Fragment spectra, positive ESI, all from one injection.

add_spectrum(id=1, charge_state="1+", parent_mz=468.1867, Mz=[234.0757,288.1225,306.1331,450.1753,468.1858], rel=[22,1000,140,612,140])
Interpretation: C22H30NO10+; most likely C22H29NO10 as [M+H]+. No structure assigned. Class: Quinolines and derivatives. Retention 4.1 min.

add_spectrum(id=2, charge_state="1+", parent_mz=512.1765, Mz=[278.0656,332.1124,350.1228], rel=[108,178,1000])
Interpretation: Peaks explained: 350.1228 C17H20NO7+, 332.1124 C17H18NO6+. Composition C23H30NO12+; not identified further. Retention 4.1 min.

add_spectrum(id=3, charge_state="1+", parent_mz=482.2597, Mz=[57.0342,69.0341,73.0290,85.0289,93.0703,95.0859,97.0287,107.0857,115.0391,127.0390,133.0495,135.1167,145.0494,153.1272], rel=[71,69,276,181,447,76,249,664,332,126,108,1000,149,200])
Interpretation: Peaks explained: 135.1167 C10H15+, 115.0391 C5H7O3+, 107.0857 C8H11+, 97.0287 C5H5O2+, 93.0703 C7H9+, 73.0290 C3H5O2+. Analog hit: [(1S,5R)-6,6-Dimethylbicyclo[3.1.1]hept-2-en-2-yl]methyl 6-O-alpha-L-arabinopyranosyl-beta-D-glucopyranoside | CC1(C)C2CC=C(COC3OC(COC4OCC(O)C(O)C4O)C(O)C(O)C3O)C1C2 | [M+NH4]+ | delta +18.0106 | +H2O. (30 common, 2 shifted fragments) Ion formula C21H40NO11+. The link is tentative. Retention 4.2 min.

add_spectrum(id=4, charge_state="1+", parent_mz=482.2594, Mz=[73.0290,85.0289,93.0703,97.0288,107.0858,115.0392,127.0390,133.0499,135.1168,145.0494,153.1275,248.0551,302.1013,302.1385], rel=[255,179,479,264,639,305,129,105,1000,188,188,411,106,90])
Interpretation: Peaks explained: 135.1168 C10H15+, 107.0858 C8H11+. Composition C21H40NO11+; not identified further. Retention 4.2 min.

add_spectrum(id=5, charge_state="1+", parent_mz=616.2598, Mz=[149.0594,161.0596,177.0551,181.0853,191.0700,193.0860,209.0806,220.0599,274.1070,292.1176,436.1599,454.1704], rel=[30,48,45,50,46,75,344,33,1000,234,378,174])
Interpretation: Main product ions: 436.1599 C21H26NO9+, 292.1176 C15H18NO5+, 274.1070 C15H16NO4+, 209.0806 C11H13O4+. Composition C28H42NO14+; not identified further. Retention 4.2 min.

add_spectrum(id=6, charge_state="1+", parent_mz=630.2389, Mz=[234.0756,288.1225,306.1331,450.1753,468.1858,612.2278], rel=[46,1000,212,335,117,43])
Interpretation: Fragment formulas: 450.1753 C22H28NO9+, 288.1225 C16H18NO4+. Composition C28H40NO15+; not identified further. Retention 4.2 min.

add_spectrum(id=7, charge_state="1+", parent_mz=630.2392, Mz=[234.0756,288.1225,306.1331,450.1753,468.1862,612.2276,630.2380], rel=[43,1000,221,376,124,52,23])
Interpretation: Assigned ions: 612.2276 C28H38NO14+, 468.1862 C22H30NO10+, 450.1753 C22H28NO9+, 306.1331 C16H20NO5+, 288.1225 C16H18NO4+, 234.0756 C12H12NO4+. Composition C28H40NO15+; not identified further. Retention 4.2 min.

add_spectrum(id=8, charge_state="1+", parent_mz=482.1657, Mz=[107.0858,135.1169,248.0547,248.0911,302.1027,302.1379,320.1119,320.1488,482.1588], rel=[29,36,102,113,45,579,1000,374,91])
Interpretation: Peaks explained: 320.1488 C17H22NO5+, 320.1119 C16H18NO6+, 302.1379 C17H20NO4+. Composition C22H28NO11+; not identified further. Retention 4.2 min.

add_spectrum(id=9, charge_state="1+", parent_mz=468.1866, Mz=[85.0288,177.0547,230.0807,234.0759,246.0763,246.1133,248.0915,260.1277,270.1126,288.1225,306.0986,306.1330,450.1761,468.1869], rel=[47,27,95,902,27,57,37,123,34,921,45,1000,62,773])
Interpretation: Main product ions: 306.1330 C16H20NO5+, 288.1225 C16H18NO4+, 260.1277 C15H18NO3+, 234.0759 C12H12NO4+. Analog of sec-o-Glucosylhamaudol (Cc1cc(=O)c2c(O)c3c(cc2o1)OC(C)(C)C(OC1OC(CO)C(O)C(O)C1O)C3); mass difference +29.0265, +CH3N. (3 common, 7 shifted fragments) Ion C22H30NO10+, neutral C22H29NO10. The scaffold is a hypothesis. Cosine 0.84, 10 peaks. Retention 4.2 min.

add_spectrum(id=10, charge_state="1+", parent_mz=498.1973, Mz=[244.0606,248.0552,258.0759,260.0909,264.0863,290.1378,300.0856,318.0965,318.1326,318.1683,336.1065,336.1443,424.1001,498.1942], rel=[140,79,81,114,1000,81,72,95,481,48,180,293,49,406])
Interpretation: Fragments: 336.1443 C17H22NO6+, 336.1065 C16H18NO7+, 318.1326 C17H20NO5+, 264.0863 C13H14NO5+. C23H32NO11+; most likely C23H31NO11 as [M+H]+. No structure assigned. Retention 4.2 min.

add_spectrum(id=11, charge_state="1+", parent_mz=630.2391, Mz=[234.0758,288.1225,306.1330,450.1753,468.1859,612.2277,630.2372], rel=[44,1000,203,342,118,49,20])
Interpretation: Fragments: 450.1753 C22H28NO9+, 288.1225 C16H18NO4+. Composition C28H40NO15+; not identified further. Retention 4.2 min.

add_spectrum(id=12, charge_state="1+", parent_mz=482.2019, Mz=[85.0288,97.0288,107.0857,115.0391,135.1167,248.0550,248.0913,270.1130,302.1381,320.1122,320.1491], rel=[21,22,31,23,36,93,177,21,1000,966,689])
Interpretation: Fragments: 320.1491 C17H22NO5+, 320.1122 C16H18NO6+, 302.1381 C17H20NO4+. C23H32NO10+; most likely C23H31NO10 as [M+H]+. No structure assigned. Retention 4.2 min.

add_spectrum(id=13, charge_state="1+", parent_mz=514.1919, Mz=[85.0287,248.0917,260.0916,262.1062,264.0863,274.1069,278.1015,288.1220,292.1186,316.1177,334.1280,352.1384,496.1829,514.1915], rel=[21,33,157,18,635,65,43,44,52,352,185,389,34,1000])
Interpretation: Fragment formulas: 352.1384 C17H22NO7+, 316.1177 C17H18NO5+, 264.0863 C13H14NO5+. C23H32NO12+; most likely C23H31NO12 as [M+H]+. No structure assigned. Retention 4.2 min.

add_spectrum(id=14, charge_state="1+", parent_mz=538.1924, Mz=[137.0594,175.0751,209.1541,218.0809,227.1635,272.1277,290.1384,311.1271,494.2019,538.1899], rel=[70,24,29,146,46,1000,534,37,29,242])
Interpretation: Fragments: 290.1384 C16H20NO4+, 272.1277 C16H18NO3+, 218.0809 C12H12NO3+, 137.0594 C8H9O2+. C25H32NO12+; most likely C25H31NO12 as [M+H]+. No structure assigned. Retention 4.2 min.

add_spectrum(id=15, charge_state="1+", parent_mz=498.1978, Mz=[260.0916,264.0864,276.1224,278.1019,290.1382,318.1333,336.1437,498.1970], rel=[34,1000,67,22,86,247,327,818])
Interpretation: Main product ions: 336.1437 C17H22NO6+, 318.1333 C17H20NO5+, 290.1382 C16H20NO4+, 276.1224 C15H18NO4+, 264.0864 C13H14NO5+. C23H32NO11+; most likely C23H31NO11 as [M+H]+. No structure assigned. Retention 4.2 min.

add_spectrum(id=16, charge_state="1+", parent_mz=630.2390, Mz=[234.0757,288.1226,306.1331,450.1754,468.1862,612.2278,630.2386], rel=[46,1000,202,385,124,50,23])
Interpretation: Fragment formulas: 450.1754 C22H28NO9+, 288.1226 C16H18NO4+. Composition C28H40NO15+; not identified further. Class: Quinolines and derivatives. Retention 4.2 min.

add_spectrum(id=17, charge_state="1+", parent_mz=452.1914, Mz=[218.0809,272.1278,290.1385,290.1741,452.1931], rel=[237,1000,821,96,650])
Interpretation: Assigned ions: 290.1385 C16H20NO4+, 272.1278 C16H18NO3+, 218.0809 C12H12NO3+. C22H30NO9+; most likely C22H29NO9 as [M+H]+. No structure assigned. Retention 4.2 min.

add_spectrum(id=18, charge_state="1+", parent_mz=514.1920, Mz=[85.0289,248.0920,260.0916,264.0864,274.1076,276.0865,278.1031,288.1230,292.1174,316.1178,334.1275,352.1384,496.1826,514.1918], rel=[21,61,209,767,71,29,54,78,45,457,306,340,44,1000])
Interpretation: Main product ions: 316.1178 C17H18NO5+, 264.0864 C13H14NO5+. Composition C23H32NO12+; not identified further. Retention 4.2 min.

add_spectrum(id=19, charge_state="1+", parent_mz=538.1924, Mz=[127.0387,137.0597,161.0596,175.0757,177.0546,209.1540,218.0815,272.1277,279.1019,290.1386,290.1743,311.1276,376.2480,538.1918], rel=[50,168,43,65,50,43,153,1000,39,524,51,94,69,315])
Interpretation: Main product ions: 311.1276 C19H19O4+, 290.1386 C16H20NO4+, 272.1277 C16H18NO3+, 218.0815 C12H12NO3+, 175.0757 C11H11O2+, 137.0597 C8H9O2+. C25H32NO12+; most likely C25H31NO12 as [M+H]+. No structure assigned. Retention 4.3 min.

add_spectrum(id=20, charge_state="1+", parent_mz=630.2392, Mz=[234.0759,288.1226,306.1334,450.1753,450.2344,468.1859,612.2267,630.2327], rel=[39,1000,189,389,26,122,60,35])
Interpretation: Peaks explained: 450.1753 C22H28NO9+, 306.1334 C16H20NO5+, 288.1226 C16H18NO4+. Composition C28H40NO15+; not identified further. Retention 4.3 min.

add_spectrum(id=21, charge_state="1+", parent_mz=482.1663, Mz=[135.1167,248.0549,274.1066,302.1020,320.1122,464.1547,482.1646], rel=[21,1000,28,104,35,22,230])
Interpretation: Assigned ions: 302.1020 C16H16NO5+, 248.0549 C12H10NO5+. Tentative composition C22H28NO11+. Retention 4.3 min.

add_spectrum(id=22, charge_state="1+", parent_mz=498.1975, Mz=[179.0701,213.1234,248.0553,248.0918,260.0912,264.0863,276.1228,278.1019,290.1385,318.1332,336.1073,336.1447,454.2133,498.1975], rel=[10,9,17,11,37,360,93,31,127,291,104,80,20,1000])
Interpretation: Fragments: 336.1073 C16H18NO7+, 318.1332 C17H20NO5+, 290.1385 C16H20NO4+, 264.0863 C13H14NO5+. C23H32NO11+; most likely C23H31NO11 as [M+H]+. No structure assigned. Retention 4.3 min.

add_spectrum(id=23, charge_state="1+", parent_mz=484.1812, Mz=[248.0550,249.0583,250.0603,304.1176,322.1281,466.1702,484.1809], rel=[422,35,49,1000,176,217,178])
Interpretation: Fragment formulas: 466.1702 C22H28NO10+, 322.1281 C16H20NO6+, 304.1176 C16H18NO5+, 248.0550 C12H10NO5+. C22H30NO11+; most likely C22H29NO11 as [M+H]+. No structure assigned. Retention 4.3 min.

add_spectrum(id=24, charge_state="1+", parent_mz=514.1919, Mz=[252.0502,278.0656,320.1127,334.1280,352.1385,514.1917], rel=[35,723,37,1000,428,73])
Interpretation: Assigned ions: 352.1385 C17H22NO7+, 334.1280 C17H20NO6+, 278.0656 C13H12NO6+. Tentative composition C23H32NO12+. Retention 4.3 min.

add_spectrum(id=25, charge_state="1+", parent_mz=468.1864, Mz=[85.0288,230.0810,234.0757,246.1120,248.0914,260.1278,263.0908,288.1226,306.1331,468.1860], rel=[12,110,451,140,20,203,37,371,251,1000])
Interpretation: Assigned ions: 306.1331 C16H20NO5+, 288.1226 C16H18NO4+, 234.0757 C12H12NO4+. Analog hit: sec-o-Glucosylhamaudol | Cc1cc(=O)c2c(O)c3c(cc2o1)OC(C)(C)C(OC1OC(CO)C(O)C(O)C1O)C3 | [M+H]+ | delta +29.0265 | +CH3N. (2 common, 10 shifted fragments) Ion C22H30NO10+, neutral C22H29NO10. Treat the relationship as a lead only. Retention 4.3 min.

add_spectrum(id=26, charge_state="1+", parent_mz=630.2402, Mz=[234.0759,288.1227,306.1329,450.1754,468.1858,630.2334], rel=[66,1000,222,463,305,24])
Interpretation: Fragment formulas: 450.1754 C22H28NO9+, 288.1227 C16H18NO4+. C28H40NO15+; most likely C28H39NO15 as [M+H]+. No structure assigned. Retention 4.3 min.

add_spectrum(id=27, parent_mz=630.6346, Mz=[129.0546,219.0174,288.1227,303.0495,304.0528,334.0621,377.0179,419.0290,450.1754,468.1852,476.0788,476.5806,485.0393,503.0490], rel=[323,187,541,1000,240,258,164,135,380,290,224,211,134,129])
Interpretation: Not annotated. Retention 4.3 min.

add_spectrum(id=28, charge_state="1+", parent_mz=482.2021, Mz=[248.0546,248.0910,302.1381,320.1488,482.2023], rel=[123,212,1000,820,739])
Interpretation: Composition C23H32NO10+; not identified further. Retention 4.4 min.

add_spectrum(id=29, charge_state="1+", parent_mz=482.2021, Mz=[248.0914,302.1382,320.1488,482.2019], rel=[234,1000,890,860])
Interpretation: Main product ions: 320.1488 C17H22NO5+, 302.1382 C17H20NO4+, 248.0914 C13H14NO4+. C23H32NO10+; most likely C23H31NO10 as [M+H]+. No structure assigned. Retention 4.4 min.

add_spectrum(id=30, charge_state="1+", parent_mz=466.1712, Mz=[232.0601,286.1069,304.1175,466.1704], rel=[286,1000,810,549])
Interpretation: Peaks explained: 304.1175 C16H18NO5+, 286.1069 C16H16NO4+, 232.0601 C12H10NO4+. C22H28NO10+; most likely C22H27NO10 as [M+H]+. No structure assigned. Class: Quinolines and derivatives. Retention 4.4 min.
Ranked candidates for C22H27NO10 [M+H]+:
- C=C(C)C(Cc1c(O)nc2c3c(ccc2c1OC)OCO3)OC1OC(CO)C(O)C(O)C1O (in silico), p=13%
- not listed, p=87%

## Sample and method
Sample origin: Ptelea trifoliata
Acquired on: Orbitrap Fusion
Setting: botanical garden, adult live plants
Material: leaf
Study: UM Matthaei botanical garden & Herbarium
